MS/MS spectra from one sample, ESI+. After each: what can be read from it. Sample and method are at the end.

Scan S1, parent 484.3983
strong (>30%): 88.112 403.356 [C27H47O2+ (CH7NO3 lost)] 413.341 [C28H45O2+ (H9NO3 lost)] 431.352 [C28H47O3+ (2 H2O + NH3 lost)] 449.359 [C28H49O4+ (H2O + NH3 lost)] 467.371 [C28H51O5+ (NH3 lost)]
medium (5-30%): 291.234 389.342 [C26H45O2+ (C2H9NO3 lost)] 395.327 484.394
weak (<5%): 385.345 [C27H45O+ (CH9NO4 lost)]
Assignment: Ion formula probably C28H54NO5+. Confidence 0.69. Observed at 0.9 min.

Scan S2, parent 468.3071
strong (>30%): 468.308 [precursor]
medium (5-30%): 184.073 [C5H15NO4P+] 415.322 432.354 433.337 450.298 [C22H45NO6P+ (H2O lost)]
weak (<5%): 104.108 239.153 279.232 285.243 [C17H33O3+] 387.328 390.346 391.349 397.302 404.356 414.345 450.365 451.158 451.169 451.342 451.362
Assignment: lysophosphatidylcholine; LPC 14:0; C22H46NO7P; [M+H]+. Observed at 1.0 min.

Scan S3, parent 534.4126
strong (>30%): 463.358 [C32H47O2+ (H9NO3 lost)] 499.377 [C32H51O4+ (H2O + NH3 lost)] 517.391 [C32H53O5+ (NH3 lost)]
medium (5-30%): 279.235 381.270 385.272 401.262 403.280 445.352 453.366 475.199 475.253 481.362 517.209 517.224
weak (<5%): 88.114 223.160 365.246 367.259 387.291 [C25H39O3+] 417.304
Assignment: Composition C32H56NO5+; not identified further. Confidence 0.94. Observed at 1.2 min.

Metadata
Sample origin: Homo sapiens
This injection: material: plasma; clinical group: Diabetic; method: reversed-phase LC-MS QTOF positive mode; neuropathy: no neuropathy
Project: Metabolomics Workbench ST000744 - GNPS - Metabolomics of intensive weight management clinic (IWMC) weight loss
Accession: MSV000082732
